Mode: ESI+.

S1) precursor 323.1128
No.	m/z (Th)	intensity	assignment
1	137.060	25	C8H9O2+ (C8H10O5 lost)
2	147.080	26	C10H11O+ (C6H8O6 lost)
3	161.097	29	C11H13O+ (C5H6O6 lost)
4	173.096	30	C12H13O+ (C4H6O6 lost)
5	175.075	33	C11H11O2+ (C5H8O5 lost)
6	185.096	29
7	189.091	40	C12H13O2+ (C4H6O5 lost)
8	199.112	39	C14H15O+ (C2H4O6 lost)
9	201.091	25
10	203.107	32	C13H15O2+ (C3H4O5 lost)
11	213.091	28	C14H13O2+ (C2H6O5 lost)
12	217.051	26	C12H9O4+ (C4H10O3 lost)
13	217.086	41	C13H13O3+ (C3H6O4 lost)
14	217.124	27	C14H17O2+ (C2H2O5 lost)
15	231.102	42	C14H15O3+ (C2H4O4 lost)
16	235.095	25
17	241.123	27
18	245.081	35	C14H13O4+ (C2H6O3 lost)
19	245.117	46
20	259.095	50
21	259.133	40
22	263.090	28
23	277.108	42	C15H17O5+ (CH2O2 lost)
24	287.093	34	C16H15O5+ (2 H2O lost)
25	287.128	30
26	305.104	74	C16H17O6+ (H2O lost)
27	305.140	62
28	323.112	100	C16H19O7+ precursor
Annotation: Ion formula C16H19O7+; adduct and structure open. RT = 3.2 min

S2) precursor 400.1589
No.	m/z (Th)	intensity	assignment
1	87.045	30	C4H7O2+
2	89.060	82	C4H9O2+
3	99.045	49	C5H7O2+
4	99.081	38	C6H11O+
5	103.039	38	C4H7O3+
6	127.076	58	C7H11O2+
7	133.086	42	C6H13O3+
8	157.086	29	C8H13O3+
9	195.122	27
10	231.102	34	C14H15O3+ (C4H11NO6 lost)
11	259.097	35	C15H15O4+ (C3H11NO5 lost)
12	273.113	33	C16H17O4+ (C2H9NO5 lost)
13	277.107	31	C15H17O5+ (C3H9NO4 lost)
14	283.134	30
15	291.123	26	C16H19O5+ (C2H7NO4 lost)
16	301.108	38	C17H17O5+ (CH9NO4 lost)
17	301.144	42
18	305.103	43	C16H17O6+ (C2H9NO3 lost)
19	319.118	67	C17H19O6+ (CH7NO3 lost)
20	319.156	27
21	329.103	27	C18H17O6+ (H9NO3 lost)
22	337.129	41	C17H21O7+ (CH5NO2 lost)
23	347.113	62	C18H19O7+ (2 H2O + NH3 lost)
24	347.150	48
25	355.233	47
26	365.123	100	C18H21O8+ (H2O + NH3 lost)
27	365.163	48
28	383.134	42	C18H23O9+ (NH3 lost)
Annotation: Likely formula C18H22O9 ([M+NH4]+, ion C18H26NO9+). RT = 3.2 min

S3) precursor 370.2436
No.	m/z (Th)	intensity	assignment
1	87.045	10	C4H7O2+
2	89.060	27	C4H9O2+
3	99.045	32	C5H7O2+
4	103.040	12	C4H7O3+
5	115.076	100	C6H11O2+
6	133.086	17	C6H13O3+
7	159.103	7	C8H15O3+
8	215.107	5
9	229.087	6
10	229.123	5
11	247.097	6
12	257.082	5
13	257.117	7
14	261.111	6
15	271.099	7
16	271.130	7
17	275.093	8
18	275.129	6
19	289.109	13
20	289.145	10
21	307.119	11
22	307.156	6
23	317.103	10
24	317.140	15
25	335.114	21
26	335.151	19
27	353.124	13
28	353.162	10
Annotation: Likely formula C16H32O8 ([M+NH4]+, ion C16H36NO8+). RT = 3.3 min

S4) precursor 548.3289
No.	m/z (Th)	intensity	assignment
1	89.060	18	C4H9O2+
2	99.045	100	C5H7O2+
3	103.040	3
4	117.055	10	C5H9O3+
5	133.086	13	C6H13O3+
6	161.081	5	C7H13O4+
7	239.150	4
8	283.177	3
Annotation: Likely formula C23H46O13 ([M+NH4]+, ion C23H50NO13+). RT = 3.3 min.
Possible structures for C23H46O13 [M+NH4]+ (probability): O=C(O)CCOCCOCCOCCOCCOCCOCCOCCOCCOCCOCCO 0.13; O=C(CCOCCOCCOCCOCCOCCOCCOCCOCCOCCO)OCCO (in silico) 0.08; something else 0.79

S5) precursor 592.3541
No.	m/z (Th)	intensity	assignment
1	87.045	4
2	89.060	20	C4H9O2+
3	99.045	100	C5H7O2+
4	103.040	3
5	117.055	9	C5H9O3+
6	133.086	14	C6H13O3+
7	161.081	5	C7H13O4+
8	177.113	3
Annotation: Likely formula C25H50O14 ([M+NH4]+, ion C25H54NO14+). Class: Carboxylic acids and derivatives. RT = 3.3 min.
Possible structures for C25H50O14 [M+NH4]+ (probability): O=C(O)CCOCCOCCOCCOCCOCCOCCOCCOCCOCCOCCOCCO 0.09; COC(=O)COCCOCCOCCOCCOCCOCCOCCOCCOCCOCCOCCO 0.04; O=C(CCOCCOCCOCCOCCOCCOCCO)OCCOCCOCCOCCOCCO (in silico) 0.03; something else 0.84

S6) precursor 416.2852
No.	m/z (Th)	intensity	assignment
1	81.071	27	C6H9+
2	83.086	5	C6H11+
3	87.045	21	C4H7O2+
4	89.060	100	C4H9O2+
5	99.045	8	C5H7O2+
6	99.081	62	C6H11O+
7	107.071	5	C4H11O3+
8	133.086	53	C6H13O3+
9	143.107	36	C8H15O2+
10	151.097	4
11	177.112	17	C8H17O4+
12	187.133	28	C10H19O3+
13	195.123	15	C8H19O5+
14	205.144	7	C10H21O4+
15	239.149	5	C10H23O6+ (C8H19NO3 lost)
16	275.093	3
17	289.108	4
18	293.196	4
19	317.140	4
20	321.097	3
21	335.113	5
22	353.123	4
23	363.107	4
24	363.145	8
25	381.116	8
26	381.161	5
27	381.247	4
28	399.259	54	C18H39O9+ (NH3 lost)
Annotation: Likely formula C18H38O9 ([M+NH4]+, ion C18H42NO9+). RT = 3.3 min

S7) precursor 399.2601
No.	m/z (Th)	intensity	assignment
1	81.071	21	C6H9+
2	83.086	4	C6H11+
3	87.045	18	C4H7O2+
4	89.060	95	C4H9O2+
5	99.081	44	C6H11O+
6	131.070	3
7	133.086	100	C6H13O3+
8	143.107	20	C8H15O2+
9	151.097	12	C6H15O4+
10	187.133	6	C10H19O3+
11	231.159	8
12	249.170	5	C12H25O5+ (C6H14O4 lost)
13	399.260	11	C18H39O9+ precursor
Annotation: Likely formula C18H38O9 ([M+H]+, ion C18H39O9+). Class: Organooxygen compounds. RT = 3.3 min.
Possible structures for C18H38O9 [M+H]+ (probability): CCC(CO)(COCCOCCOCCO)COCCOCCOCCO (in silico) 0.08; CCC(COCCOCCO)(COCCOCCO)COCCOCCO 0.05; something else 0.87

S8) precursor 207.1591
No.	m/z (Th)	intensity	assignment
1	81.071	4
2	91.055	3
3	99.081	7	C6H11O+ (C4H12O3 lost)
4	105.070	8	C8H9+ (C2H14O4 lost)
5	115.076	4
6	117.091	16	C6H13O2+ (C4H10O2 lost)
7	119.086	9	C9H11+ (CH12O4 lost)
8	131.107	100	C7H15O2+ (C3H8O2 lost)
9	133.065	4
10	133.101	7
11	147.080	9
12	147.117	5
13	149.096	4
14	151.076	3
15	161.060	4
16	161.097	10
17	165.092	5
18	179.107	3
19	189.091	6
20	189.128	3
21	207.159	3	C10H23O4+ precursor
Annotation: Likely formula C10H22O4 ([M+H]+, ion C10H23O4+). RT = 3.4 min

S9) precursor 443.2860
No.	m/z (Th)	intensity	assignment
1	81.071	17	C6H9+
2	83.086	4
3	87.045	15	C4H7O2+
4	89.060	100	C4H9O2+
5	99.081	42	C6H11O+
6	133.086	72	C6H13O3+
7	143.107	21	C8H15O2+
8	151.096	8	C6H15O4+
9	177.112	12	C8H17O4+
10	187.133	7	C10H19O3+
11	195.123	8	C8H19O5+
12	231.161	3
13	443.285	7	C20H43O10+ precursor
Annotation: Likely formula C20H42O10 ([M+H]+, ion C20H43O10+). RT = 3.4 min.
Possible structures for C20H42O10 [M+H]+ (probability): CCC(CO)(COCCOCCOCCO)COCCOCCOCCOCCO (in silico) 0.08; CCC(COCCOCCO)(COCCOCCO)COCCOCCOCCO 0.07; CCC(O)COCCOCCOCCOCCOCCOCCOCCOCCO 0.04; OCCOCCOCCOCCOCCCCC(O)COCCOCCOCCO (in silico) 0.03; something else 0.78

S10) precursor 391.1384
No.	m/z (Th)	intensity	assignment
1	99.045	6	C5H7O2+
2	107.086	7	C8H11+
3	109.065	8	C7H9O+
4	113.060	9	C6H9O2+
5	123.081	7	C8H11O+
6	135.081	6	C9H11O+
7	137.060	6	C8H9O2+
8	145.102	6	C11H13+
9	149.024	100	C8H5O3+
10	161.097	7	C11H13O+
11	167.034	9	C8H7O4+
12	173.097	6	C12H13O+
13	189.092	7	C12H13O2+
14	213.092	6	C14H13O2+ (C6H10O6 lost)
15	267.103	6	C17H15O3+ (C3H8O5 lost)
16	285.113	8	C17H17O4+ (C3H6O4 lost)
17	299.129	6	C18H19O4+ (C2H4O4 lost)
18	309.113	6	C19H17O4+ (CH6O4 lost)
19	309.149	6
20	327.159	6
21	328.177	29
22	331.118	6	C18H19O6+ (C2H4O2 lost)
23	345.134	8	C19H21O6+ (CH2O2 lost)
24	346.187	12
25	355.156	6
26	373.126	11
27	373.166	8
28	391.138	34	C20H23O8+ precursor
Annotation: Ion formula C20H23O8+; adduct and structure open. RT = 3.4 min.
Possible structures for C20H22O8 [M+H]+ (probability): Cordyanhydride A, CCC=CC1=C(CC(CC)CC2=C(CCC(=O)O)C(=O)OC2=O)C(=O)OC1=O 0.14; something else 0.86

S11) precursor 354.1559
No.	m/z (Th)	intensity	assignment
1	99.045	26	C5H7O2+
2	165.091	19	C10H13O2+ (C7H11NO5 lost)
3	189.091	19	C12H13O2+ (C5H11NO5 lost)
4	203.107	24	C13H15O2+ (C4H9NO5 lost)
5	213.091	21	C14H13O2+ (C3H11NO5 lost)
6	215.107	18	C14H15O2+ (C3H9NO5 lost)
7	227.107	23	C15H15O2+ (C2H9NO5 lost)
8	231.101	30	C14H15O3+ (C3H9NO4 lost)
9	233.118	31	C14H17O3+ (C3H7NO4 lost)
10	245.118	29	C15H17O3+ (C2H7NO4 lost)
11	249.113	17	C14H17O4+ (C3H7NO3 lost)
12	255.102	21	C16H15O3+ (CH9NO4 lost)
13	255.138	16
14	259.097	33	C15H15O4+ (C2H9NO3 lost)
15	259.134	31	C16H19O3+ (CH5NO4 lost)
16	273.113	54	C16H17O4+ (CH7NO3 lost)
17	273.149	37
18	277.108	23	C15H17O5+ (C2H7NO2 lost)
19	283.133	19
20	291.123	50	C16H19O5+ (CH5NO2 lost)
21	301.108	49	C17H17O5+ (2 H2O + NH3 lost)
22	301.144	51
23	319.082	17
24	319.118	100	C17H19O6+ (H2O + NH3 lost)
25	319.155	79
26	337.129	86	C17H21O7+ (NH3 lost)
27	337.166	28
28	354.161	30
Annotation: Likely formula C17H20O7 ([M+NH4]+, ion C17H24NO7+). RT = 3.5 min

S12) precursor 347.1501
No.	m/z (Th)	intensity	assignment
1	81.071	14	C6H9+
2	105.071	14	C8H9+
3	107.086	14	C8H11+
4	109.065	14	C7H9O+
5	123.081	13	C8H11O+
6	135.081	16	C9H11O+
7	161.097	14	C11H13O+ (C8H10O5 lost)
8	163.076	14	C10H11O2+ (C9H12O4 lost)
9	165.092	15	C10H13O2+ (C9H10O4 lost)
10	173.097	16	C12H13O+ (C7H10O5 lost)
11	185.097	13	C13H13O+ (C6H10O5 lost)
12	213.092	16	C14H13O2+ (C5H10O4 lost)
13	213.128	14	C15H17O+ (C4H6O5 lost)
14	227.108	17	C15H15O2+ (C4H8O4 lost)
15	241.086	17
16	241.123	25	C16H17O2+ (C3H6O4 lost)
17	255.138	15	C17H19O2+ (C2H4O4 lost)
18	269.084	15
19	269.119	13	C17H17O3+ (C2H6O3 lost)
20	283.134	28	C18H19O3+ (CH2O2 + H2O lost)
21	287.130	13	C17H19O4+ (C2H4O2 lost)
22	301.144	35	C18H21O4+ (CH2O2 lost)
23	311.128	20	C19H19O4+ (2 H2O lost)
24	312.153	13
25	329.104	23
26	329.140	40	C19H21O5+ (H2O lost)
27	329.177	18
28	347.150	100	C19H23O6+ precursor
Annotation: Best ion formula, uncertain: C19H23O6+. RT = 3.6 min

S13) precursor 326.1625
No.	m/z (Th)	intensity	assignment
1	115.076	13	C6H11O2+
2	119.086	10	C9H11+
3	147.081	11	C10H11O+ (C6H13NO5 lost)
4	157.101	11	C12H13+ (C4H11NO6 lost)
5	159.117	9	C12H15+ (C4H9NO6 lost)
6	173.097	10	C12H13O+ (C4H11NO5 lost)
7	185.097	12	C13H13O+ (C3H11NO5 lost)
8	187.112	11	C13H15O+ (C3H9NO5 lost)
9	189.091	11	C12H13O2+ (C4H11NO4 lost)
10	203.107	24	C13H15O2+ (C3H9NO4 lost)
11	217.122	17	C14H17O2+ (C2H7NO4 lost)
12	227.107	12	C15H15O2+ (CH9NO4 lost)
13	229.124	11	C15H17O2+ (CH7NO4 lost)
14	231.102	24	C14H15O3+ (C2H9NO3 lost)
15	245.118	40	C15H17O3+ (CH7NO3 lost)
16	247.133	13	C15H19O3+ (CH5NO3 lost)
17	249.113	20	C14H17O4+ (C2H7NO2 lost)
18	263.129	40	C15H19O4+ (CH5NO2 lost)
19	273.113	30	C16H17O4+ (2 H2O + NH3 lost)
20	273.149	10
21	277.108	9	C15H17O5+ (CH7NO lost)
22	291.088	11
23	291.124	100	C16H19O5+ (H2O + NH3 lost)
24	291.159	17
25	309.098	10
26	309.133	77	C16H21O6+ (NH3 lost)
27	309.169	9
28	326.166	16
Annotation: Likely formula C16H20O6 ([M+NH4]+, ion C16H24NO6+). RT = 3.6 min

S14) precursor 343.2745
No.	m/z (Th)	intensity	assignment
1	133.101	4	C10H13+
2	192.175	100	C13H22N+ (C9H13NO lost)
3	232.170	19	C15H22NO+ (C7H13N lost)
4	343.275	36	C22H35N2O+ precursor
Annotation: Likely formula C22H34N2O ([M+H]+, ion C22H35N2O+). RT = 3.6 min

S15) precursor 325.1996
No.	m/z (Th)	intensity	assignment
1	95.086	31	C7H11+
2	107.086	88	C8H11+
3	109.102	36	C8H13+
4	119.086	37	C9H11+
5	121.102	45	C9H13+
6	133.101	44	C10H13+ (C8H16O5 lost)
7	135.081	50	C9H11O+ (C9H18O4 lost)
8	145.101	38	C11H13+ (C7H16O5 lost)
9	147.081	27	C10H11O+ (C8H18O4 lost)
10	149.096	95	C10H13O+ (C8H16O4 lost)
11	159.117	89	C12H15+ (C6H14O5 lost)
12	161.096	38	C11H13O+ (C7H16O4 lost)
13	165.091	36	C10H13O2+ (C8H16O3 lost)
14	179.107	64	C11H15O2+ (C7H14O3 lost)
15	187.112	72
16	203.143	30	C14H19O+ (C4H10O4 lost)
17	205.123	100	C13H17O2+ (C5H12O3 lost)
18	215.107	27
19	217.159	74	C15H21O+ (C3H8O4 lost)
20	233.117	72
21	235.170	43	C15H23O2+ (C3H6O3 lost)
22	243.175	45	C17H23O+ (CH6O4 lost)
23	245.154	52	C16H21O2+ (C2H8O3 lost)
24	251.128	33	C14H19O4+ (C4H10O lost)
25	261.185	41	C17H25O2+ (CH2O2 + H2O lost)
26	263.165	36	C16H23O3+ (C2H6O2 lost)
27	271.169	50	C18H23O2+ (3 H2O lost)
28	289.180	48	C18H25O3+ (2 H2O lost)
Annotation: Ion formula C18H29O5+; adduct and structure open. RT = 3.7 min

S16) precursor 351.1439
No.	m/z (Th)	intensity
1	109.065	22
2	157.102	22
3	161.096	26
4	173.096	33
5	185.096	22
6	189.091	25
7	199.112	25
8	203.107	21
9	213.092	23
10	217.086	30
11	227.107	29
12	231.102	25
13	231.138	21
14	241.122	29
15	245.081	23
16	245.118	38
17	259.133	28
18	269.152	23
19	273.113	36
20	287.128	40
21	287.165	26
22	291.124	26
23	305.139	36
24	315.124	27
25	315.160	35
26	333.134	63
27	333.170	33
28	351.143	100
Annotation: Not annotated. RT = 3.7 min

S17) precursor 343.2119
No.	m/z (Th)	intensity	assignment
1	93.070	39	C7H9+
2	107.086	52	C8H11+
3	119.086	37	C9H11+
4	139.076	79	C8H11O2+
5	149.096	59	C10H13O+ (C8H18O5 lost)
6	159.117	50	C12H15+ (C6H16O6 lost)
7	165.091	39	C10H13O2+ (C8H18O4 lost)
8	179.107	100	C11H15O2+ (C7H16O4 lost)
9	187.112	35	C13H15O+ (C5H16O5 lost)
10	192.175	67
11	195.138	57	C12H19O2+ (C6H12O4 lost)
12	203.143	37
13	205.123	74
14	217.159	69	C15H21O+ (C3H10O5 lost)
15	221.154	69	C14H21O2+ (C4H10O4 lost)
16	225.112	36	C12H17O4+ (C6H14O2 lost)
17	233.117	45
18	235.169	33	C15H23O2+ (C3H8O4 lost)
19	241.144	31	C13H21O4+ (C5H10O2 lost)
20	245.154	51	C16H21O2+ (C2H10O4 lost)
21	249.149	34	C15H21O3+ (C3H10O3 lost)
22	251.128	64
23	261.185	43	C17H25O2+ (CH6O4 lost)
24	263.164	47	C16H23O3+ (C2H8O3 lost)
25	267.160	32	C15H23O4+ (C3H8O2 lost)
26	271.169	36	C18H23O2+ (H8O4 lost)
27	289.180	59	C18H25O3+ (3 H2O lost)
28	307.191	41	C18H27O4+ (2 H2O lost)
Annotation: Likely formula C18H30O6 ([M+H]+, ion C18H31O6+). RT = 3.7 min

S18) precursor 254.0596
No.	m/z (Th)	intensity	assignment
1	92.050	21	C6H6N+ (C4H6N2O3S lost)
2	93.058	15	C6H7N+•
3	99.056	16	C4H7N2O+ (C6H5NO2S lost)
4	108.045	47	C6H6NO+ (C4H6N2O2S lost)
5	110.061	4	C6H8NO+ (C4H4N2O2S lost)
6	146.072	4	C8H8N3+ (C2H4O3S lost)
7	147.079	17	C8H9N3+•
8	148.087	4
9	156.012	100	C6H6NO2S+ (C4H6N2O lost)
10	160.087	15	C9H10N3+ (CH2O3S lost)
11	188.082	15	C10H10N3O+ (H2O2S lost)
12	190.098	3
13	254.060	55	C10H12N3O3S+ precursor
Annotation: Likely formula C10H11N3O3S ([M+H]+, ion C10H12N3O3S+). RT = 3.7 min

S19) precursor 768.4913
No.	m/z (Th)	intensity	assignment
1	81.071	5	C6H9+
2	87.045	14	C4H7O2+
3	89.060	100	C4H9O2+
4	99.081	8	C6H11O+
5	113.097	3
6	131.071	6	C6H11O3+
7	133.086	75	C6H13O3+
8	143.107	5	C8H15O2+
9	177.112	15	C8H17O4+
10	195.123	3
11	231.159	3
12	263.128	3
Annotation: Likely formula C34H70O17 ([M+NH4]+, ion C34H74NO17+). Class: Organooxygen compounds. RT = 3.7 min.
Possible structures for C34H70O17 [M+NH4]+ (probability): CCC(CO)(COCCOCCOCCOCCOCCOCCOCCO)COCCOCCOCCOCCOCCOCCOCCO (in silico) 0.07; CCC(COCCOCCOCCOCCO)(COCCOCCOCCOCCOCCO)COCCOCCOCCOCCOCCO (in silico) 0.04; something else 0.89

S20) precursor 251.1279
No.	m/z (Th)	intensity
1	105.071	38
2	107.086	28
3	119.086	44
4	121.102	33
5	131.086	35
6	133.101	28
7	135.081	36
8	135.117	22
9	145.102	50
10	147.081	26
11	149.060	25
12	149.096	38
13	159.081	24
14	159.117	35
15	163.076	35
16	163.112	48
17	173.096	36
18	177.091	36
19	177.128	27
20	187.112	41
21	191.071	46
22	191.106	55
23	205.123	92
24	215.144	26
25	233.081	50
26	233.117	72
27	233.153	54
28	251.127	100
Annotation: No annotation. RT = 3.7 min

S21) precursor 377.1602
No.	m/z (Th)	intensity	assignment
1	99.045	36	C5H7O2+
2	107.086	15	C8H11+
3	123.081	15	C8H11O+
4	147.081	15	C10H11O+
5	173.096	20	C12H13O+
6	189.092	15	C12H13O2+ (C8H12O5 lost)
7	211.112	18	C15H15O+ (C5H10O6 lost)
8	215.106	18
9	225.128	17	C16H17O+ (C4H8O6 lost)
10	227.107	15	C15H15O2+ (C5H10O5 lost)
11	229.087	15	C14H13O3+ (C6H12O4 lost)
12	229.123	15	C15H17O2+ (C5H8O5 lost)
13	239.107	18	C16H15O2+ (C4H10O5 lost)
14	253.123	20	C17H17O2+ (C3H8O5 lost)
15	257.118	17	C16H17O3+ (C4H8O4 lost)
16	267.139	17	C18H19O2+ (C2H6O5 lost)
17	271.134	20	C17H19O3+ (C3H6O4 lost)
18	285.113	19	C17H17O4+ (C3H8O3 lost)
19	285.149	17	C18H21O3+ (C2H4O4 lost)
20	299.129	24	C18H19O4+ (C2H6O3 lost)
21	313.145	31	C19H21O4+ (CH2O2 + H2O lost)
22	317.139	17	C18H21O5+ (C2H4O2 lost)
23	331.155	28	C19H23O5+ (CH2O2 lost)
24	341.138	21	C20H21O5+ (2 H2O lost)
25	341.173	16
26	359.150	50	C20H23O6+ (H2O lost)
27	359.187	25
28	377.160	100	C20H25O7+ precursor
Annotation: Likely formula C20H24O7 ([M+H]+, ion C20H25O7+). RT = 3.8 min.
Possible structures for C20H24O7 [M+H]+ (probability): Ailanthone, C=C1C(O)C2(O)OCC34C(CC5C(C)=CC(=O)C(O)C5(C)C23)OC(=O)CC14 0.42; CC1CC23OC(=O)C4C5(O)OC(C)(CC5C)C(=O)C5=CC2C(O)C1(C)OC543 0.04; something else 0.54

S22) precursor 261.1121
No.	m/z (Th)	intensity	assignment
1	119.086	12	C9H11+ (C6H6O4 lost)
2	131.049	16	C9H7O+ (C6H10O3 lost)
3	131.086	12	C10H11+ (C5H6O4 lost)
4	145.066	8	C10H9O+ (C5H8O3 lost)
5	145.102	11	C11H13+ (C4H4O4 lost)
6	147.081	10	C10H11O+ (C5H6O3 lost)
7	159.081	15	C11H11O+ (C4H6O3 lost)
8	159.117	15	C12H15+ (C3H2O4 lost)
9	169.102	9	C13H13+ (C2H4O4 lost)
10	171.117	9	C13H15+ (C2H2O4 lost)
11	173.096	22	C12H13O+ (C3H4O3 lost)
12	173.133	11	C13H17+ (C2O4 lost)
13	187.076	12	C12H11O2+ (C3H6O2 lost)
14	187.112	25	C13H15O+ (C2H2O3 lost)
15	189.055	100	C11H9O3+ (C4H8O lost)
16	201.055	8	C12H9O3+ (C3H8O lost)
17	201.091	25	C13H13O2+ (C2H4O2 lost)
18	201.127	20
19	204.042	37	C11H8O4+•
20	215.072	14	C13H11O3+ (C2H6O lost)
21	215.106	35	C14H15O2+ (CH2O2 lost)
22	215.144	8
23	219.066	22	C12H11O4+ (C3H6 lost)
24	233.081	12	C13H13O4+ (C2H4 lost)
25	233.118	10	C14H17O3+ (CO lost)
26	243.065	33
27	243.101	40
28	261.113	81	C15H17O4+ precursor
Annotation: Ion formula C15H17O4+; adduct and structure open. RT = 3.8 min

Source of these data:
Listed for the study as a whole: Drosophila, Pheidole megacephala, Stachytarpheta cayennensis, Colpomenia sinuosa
Mass spectrometer: Q Exactive
Run details: method: C18 reverse phase, positive mode, Q Exactive; extract: methanol (100%); latitude and longitude as deposited: 21.59 N, 157.96 W; material: seawater dissolved organic matter
Title: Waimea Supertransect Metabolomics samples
